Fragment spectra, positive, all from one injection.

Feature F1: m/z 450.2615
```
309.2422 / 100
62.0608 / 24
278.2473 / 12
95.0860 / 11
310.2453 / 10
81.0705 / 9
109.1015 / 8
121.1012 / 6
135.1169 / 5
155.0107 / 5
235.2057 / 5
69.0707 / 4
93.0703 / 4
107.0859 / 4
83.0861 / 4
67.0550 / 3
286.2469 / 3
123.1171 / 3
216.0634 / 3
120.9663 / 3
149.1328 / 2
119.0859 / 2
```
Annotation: Fragment formulas: 309.2422 C19H33O3+, 121.1012 C9H13+, 109.1015 C8H13+, 95.0860 C7H11+, 81.0705 C6H9+, 62.0608 C2H8NO+. Lipid: LPE 16:2 (C21H40NO7P, [M+H]+). Retention time: 956 s.

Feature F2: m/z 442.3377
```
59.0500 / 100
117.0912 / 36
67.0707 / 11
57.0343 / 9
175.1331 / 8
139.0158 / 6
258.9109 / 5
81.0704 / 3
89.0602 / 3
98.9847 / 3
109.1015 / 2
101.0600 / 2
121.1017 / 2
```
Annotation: [M+NH4]+ of C21H44O8: PPG (7), CC(O)COC(C)COC(C)COC(C)COC(C)COC(C)COC(C)CO, or an isomer much like it. Likely class: Organooxygen compounds. (p = 0.91). Retention time: 957 s.
Structure candidates for C21H44O8 [M+NH4]+, most likely first: PPG (7), CC(O)COC(C)COC(C)COC(C)COC(C)COC(C)COC(C)CO, p=0.33 | CC(O)COCC(C)OCC(C)OCC(C)OCC(C)OCC(C)OCC(C)O, p=0.06 | something else, p=0.61

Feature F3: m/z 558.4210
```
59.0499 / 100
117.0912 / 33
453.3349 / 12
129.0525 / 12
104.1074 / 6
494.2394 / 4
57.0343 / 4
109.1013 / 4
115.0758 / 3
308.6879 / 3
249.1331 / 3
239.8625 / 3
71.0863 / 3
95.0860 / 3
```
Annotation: Main product ions: 117.0912 C6H13O2+, 59.0499 C3H7O+, 57.0343 C3H5O+. [M+NH4]+ of C27H56O10: PPG (9), CC(O)COC(C)COC(C)COC(C)COC(C)COC(C)COC(C)COC(C)COC(C)CO, or an isomer much like it. (p = 0.90). Retention time: 959 s.
Structure candidates for C27H56O10 [M+NH4]+, most likely first: PPG (9), CC(O)COC(C)COC(C)COC(C)COC(C)COC(C)COC(C)COC(C)COC(C)CO, p=0.47 | something else, p=0.53

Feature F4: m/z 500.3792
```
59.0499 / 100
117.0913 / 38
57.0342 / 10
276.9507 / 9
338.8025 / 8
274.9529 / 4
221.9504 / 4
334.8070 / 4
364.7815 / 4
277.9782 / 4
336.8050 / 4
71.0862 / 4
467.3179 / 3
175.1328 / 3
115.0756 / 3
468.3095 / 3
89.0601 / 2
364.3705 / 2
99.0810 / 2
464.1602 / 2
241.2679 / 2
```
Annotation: Peaks explained: 117.0913 C6H13O2+, 59.0499 C3H7O+, 57.0342 C3H5O+. [M+NH4]+ of C24H50O9: PPG (8), CC(O)COC(C)COC(C)COC(C)COC(C)COC(C)COC(C)COC(C)CO, or an isomer much like it. (p = 0.97). Retention time: 960 s.
Structure candidates for C24H50O9 [M+NH4]+, most likely first: PPG (8), CC(O)COC(C)COC(C)COC(C)COC(C)COC(C)COC(C)COC(C)CO, p=0.40 | CC(O)COC(C)COC(C)COC(C)COCC(C)OCC(C)OCC(C)OCC(C)O, p=0.10 | something else, p=0.50

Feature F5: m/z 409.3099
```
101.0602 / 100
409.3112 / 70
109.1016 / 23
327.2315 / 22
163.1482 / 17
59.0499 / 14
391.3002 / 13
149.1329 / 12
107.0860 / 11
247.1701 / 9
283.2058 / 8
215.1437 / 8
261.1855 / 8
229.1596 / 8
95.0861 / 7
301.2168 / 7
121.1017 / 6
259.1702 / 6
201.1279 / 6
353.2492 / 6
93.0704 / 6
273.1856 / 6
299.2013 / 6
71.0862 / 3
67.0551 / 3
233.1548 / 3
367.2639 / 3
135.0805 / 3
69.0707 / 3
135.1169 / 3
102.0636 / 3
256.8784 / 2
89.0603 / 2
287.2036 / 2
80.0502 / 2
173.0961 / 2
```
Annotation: Ion formula probably C28H41O2+. (p = 0.81). Retention time: 960 s.

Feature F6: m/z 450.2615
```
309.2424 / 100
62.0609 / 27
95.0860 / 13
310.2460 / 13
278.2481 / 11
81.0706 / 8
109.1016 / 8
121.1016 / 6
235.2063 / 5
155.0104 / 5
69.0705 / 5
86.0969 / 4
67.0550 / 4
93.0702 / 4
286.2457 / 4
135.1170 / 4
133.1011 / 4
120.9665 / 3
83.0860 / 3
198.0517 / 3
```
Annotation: LPE 16:2, C21H40NO7P, [M+H]+; lysophosphatidylethanolamine by its class-specific fragments. Retention time: 962 s.

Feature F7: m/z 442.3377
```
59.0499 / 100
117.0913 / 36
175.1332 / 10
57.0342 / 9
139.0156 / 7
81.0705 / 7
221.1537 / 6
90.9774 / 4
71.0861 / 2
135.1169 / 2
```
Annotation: Fragments: 175.1332 C9H19O3+, 117.0913 C6H13O2+, 59.0499 C3H7O+. [M+NH4]+ of C21H44O8: PPG (7), CC(O)COC(C)COC(C)COC(C)COC(C)COC(C)COC(C)CO, or an isomer much like it. Likely class: Organooxygen compounds. (p = 0.92). Retention time: 963 s.
Structure candidates for C21H44O8 [M+NH4]+, most likely first: PPG (7), CC(O)COC(C)COC(C)COC(C)COC(C)COC(C)COC(C)CO, p=0.33 | CC(O)COCC(C)OCC(C)OCC(C)OCC(C)OCC(C)OCC(C)O, p=0.06 | something else, p=0.61

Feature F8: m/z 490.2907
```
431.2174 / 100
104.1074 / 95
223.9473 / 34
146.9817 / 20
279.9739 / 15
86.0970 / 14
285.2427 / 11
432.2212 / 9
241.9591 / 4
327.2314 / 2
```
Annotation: C22H46NO7P, seen as [M+Na]+: LPC 14:0. Belongs to lysophosphatidylcholine. Retention time: 963 s.

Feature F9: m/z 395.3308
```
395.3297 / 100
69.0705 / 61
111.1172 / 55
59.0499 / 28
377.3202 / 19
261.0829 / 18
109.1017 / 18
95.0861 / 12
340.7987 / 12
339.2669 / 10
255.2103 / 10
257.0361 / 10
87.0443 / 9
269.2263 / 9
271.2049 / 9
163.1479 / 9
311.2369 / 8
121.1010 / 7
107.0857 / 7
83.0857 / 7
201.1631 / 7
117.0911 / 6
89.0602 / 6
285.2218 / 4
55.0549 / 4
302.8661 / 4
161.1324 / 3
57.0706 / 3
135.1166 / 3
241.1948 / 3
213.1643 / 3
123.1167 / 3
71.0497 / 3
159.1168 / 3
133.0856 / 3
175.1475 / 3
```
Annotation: Main product ions: 377.3202 C28H41+, 111.1172 C8H15+, 109.1017 C8H13+, 95.0861 C7H11+, 69.0705 C5H9+, 59.0499 C3H7O+. Ion formula probably C28H43O+. (p = 0.90). Retention time: 963 s.

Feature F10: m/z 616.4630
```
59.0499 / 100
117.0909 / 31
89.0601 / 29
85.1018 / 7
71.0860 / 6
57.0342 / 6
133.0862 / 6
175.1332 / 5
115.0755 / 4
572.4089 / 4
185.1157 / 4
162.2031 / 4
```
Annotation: Main product ions: 117.0909 C6H13O2+, 89.0601 C4H9O2+, 59.0499 C3H7O+. [M+NH4]+ of C30H62O11: PPG (10), CC(O)COC(C)COC(C)COC(C)COC(C)COC(C)COC(C)COC(C)COC(C)COC(C)CO, or an isomer much like it. Likely class: Organooxygen compounds. (p = 0.96). Retention time: 965 s.
Structure candidates for C30H62O11 [M+NH4]+, most likely first: PPG (10), CC(O)COC(C)COC(C)COC(C)COC(C)COC(C)COC(C)COC(C)COC(C)COC(C)CO, p=0.34 | something else, p=0.66

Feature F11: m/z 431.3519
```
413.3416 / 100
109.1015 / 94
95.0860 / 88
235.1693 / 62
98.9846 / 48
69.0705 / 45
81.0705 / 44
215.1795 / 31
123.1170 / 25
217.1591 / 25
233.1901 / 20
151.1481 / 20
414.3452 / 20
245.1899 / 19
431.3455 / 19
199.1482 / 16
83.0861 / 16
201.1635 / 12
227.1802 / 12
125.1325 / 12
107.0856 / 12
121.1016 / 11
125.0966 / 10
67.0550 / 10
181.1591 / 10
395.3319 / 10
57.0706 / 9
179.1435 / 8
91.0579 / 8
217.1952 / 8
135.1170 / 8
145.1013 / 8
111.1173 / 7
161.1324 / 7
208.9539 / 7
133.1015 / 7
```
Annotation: Fragments: 413.3416 C28H45O2+, 235.1693 C15H23O2+, 109.1015 C8H13+, 95.0860 C7H11+. Composition C28H47O3+; not identified further. (p = 1.00). Retention time: 965 s.

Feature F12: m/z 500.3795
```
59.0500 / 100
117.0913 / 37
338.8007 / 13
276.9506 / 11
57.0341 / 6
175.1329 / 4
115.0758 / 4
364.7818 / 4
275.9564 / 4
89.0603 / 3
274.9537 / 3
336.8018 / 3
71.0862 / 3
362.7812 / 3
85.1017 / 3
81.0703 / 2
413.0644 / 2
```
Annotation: [M+NH4]+ of C24H50O9: PPG (8), CC(O)COC(C)COC(C)COC(C)COC(C)COC(C)COC(C)COC(C)CO, or an isomer much like it. (p = 0.97). Retention time: 966 s.
Structure candidates for C24H50O9 [M+NH4]+, most likely first: PPG (8), CC(O)COC(C)COC(C)COC(C)COC(C)COC(C)COC(C)COC(C)CO, p=0.40 | CC(O)COC(C)COC(C)COC(C)COCC(C)OCC(C)OCC(C)OCC(C)O, p=0.10 | something else, p=0.50

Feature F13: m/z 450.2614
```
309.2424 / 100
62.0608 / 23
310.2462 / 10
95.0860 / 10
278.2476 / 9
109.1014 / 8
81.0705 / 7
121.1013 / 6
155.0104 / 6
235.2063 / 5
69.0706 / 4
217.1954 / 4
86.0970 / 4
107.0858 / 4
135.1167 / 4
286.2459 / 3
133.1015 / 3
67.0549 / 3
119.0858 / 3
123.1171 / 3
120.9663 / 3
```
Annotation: Assigned ions: 309.2424 C19H33O3+, 62.0608 C2H8NO+. Level 3: LPE 16:2 | C21H40NO7P | [M+H]+. Retention time: 967 s.

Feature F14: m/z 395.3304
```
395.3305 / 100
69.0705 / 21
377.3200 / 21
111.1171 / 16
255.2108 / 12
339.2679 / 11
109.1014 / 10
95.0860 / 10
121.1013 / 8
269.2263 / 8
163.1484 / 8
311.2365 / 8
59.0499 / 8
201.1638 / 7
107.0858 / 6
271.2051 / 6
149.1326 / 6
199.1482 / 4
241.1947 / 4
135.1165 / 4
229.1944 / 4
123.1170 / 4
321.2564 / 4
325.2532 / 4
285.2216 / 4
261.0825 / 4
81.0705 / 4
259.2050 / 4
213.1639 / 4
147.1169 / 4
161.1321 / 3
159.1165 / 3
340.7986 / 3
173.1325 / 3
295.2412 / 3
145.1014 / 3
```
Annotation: Assigned ions: 377.3200 C28H41+, 255.2108 C19H27+, 111.1171 C8H15+, 109.1014 C8H13+, 95.0860 C7H11+, 69.0705 C5H9+. Ion formula probably C28H43O+. (p = 0.90). Retention time: 969 s.

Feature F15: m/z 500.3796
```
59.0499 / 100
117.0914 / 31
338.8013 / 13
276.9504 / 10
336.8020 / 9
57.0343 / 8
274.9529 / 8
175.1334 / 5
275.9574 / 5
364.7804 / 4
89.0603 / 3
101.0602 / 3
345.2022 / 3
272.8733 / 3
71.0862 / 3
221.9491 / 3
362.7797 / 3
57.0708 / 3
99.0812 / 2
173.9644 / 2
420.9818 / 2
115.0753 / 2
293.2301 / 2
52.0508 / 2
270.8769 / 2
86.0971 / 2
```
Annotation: Fragment formulas: 117.0914 C6H13O2+, 59.0499 C3H7O+. [M+NH4]+ of C24H50O9: PPG (8), CC(O)COC(C)COC(C)COC(C)COC(C)COC(C)COC(C)COC(C)CO, or an isomer much like it. Likely class: Organooxygen compounds. (p = 0.97). Retention time: 972 s.
Structure candidates for C24H50O9 [M+NH4]+, most likely first: PPG (8), CC(O)COC(C)COC(C)COC(C)COC(C)COC(C)COC(C)COC(C)CO, p=0.40 | CC(O)COC(C)COC(C)COC(C)COCC(C)OCC(C)OCC(C)OCC(C)O, p=0.10 | something else, p=0.50

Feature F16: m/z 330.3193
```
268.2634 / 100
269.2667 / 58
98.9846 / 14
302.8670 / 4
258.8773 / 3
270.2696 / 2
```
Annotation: Not annotated. Retention time: 972 s.

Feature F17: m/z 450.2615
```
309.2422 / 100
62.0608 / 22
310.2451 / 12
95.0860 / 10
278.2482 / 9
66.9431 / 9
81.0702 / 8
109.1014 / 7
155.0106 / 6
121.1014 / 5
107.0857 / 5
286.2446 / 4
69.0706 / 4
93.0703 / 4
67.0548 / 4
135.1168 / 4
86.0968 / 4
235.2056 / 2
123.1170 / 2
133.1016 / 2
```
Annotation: Fragments: 309.2422 C19H33O3+, 278.2482 C18H32NO+, 95.0860 C7H11+, 62.0608 C2H8NO+. Lipid: LPE 16:2 (C21H40NO7P, [M+H]+). Retention time: 973 s.

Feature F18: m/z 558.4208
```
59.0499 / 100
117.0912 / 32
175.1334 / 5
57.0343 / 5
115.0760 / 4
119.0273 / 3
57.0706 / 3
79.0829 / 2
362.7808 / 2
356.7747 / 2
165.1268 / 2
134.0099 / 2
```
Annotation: Main product ions: 117.0912 C6H13O2+, 59.0499 C3H7O+. [M+NH4]+ of C27H56O10: PPG (9), CC(O)COC(C)COC(C)COC(C)COC(C)COC(C)COC(C)COC(C)COC(C)CO, or an isomer much like it. (p = 0.93). Retention time: 974 s.
Structure candidates for C27H56O10 [M+NH4]+, most likely first: PPG (9), CC(O)COC(C)COC(C)COC(C)COC(C)COC(C)COC(C)COC(C)COC(C)CO, p=0.49 | something else, p=0.51

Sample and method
Sample origin: Bathymodiolus azoricus
MS platform: Q Exactive
Preparation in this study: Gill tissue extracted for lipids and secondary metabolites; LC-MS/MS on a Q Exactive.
Material: gill tissue
Project: Bathymodiolus comp
Repository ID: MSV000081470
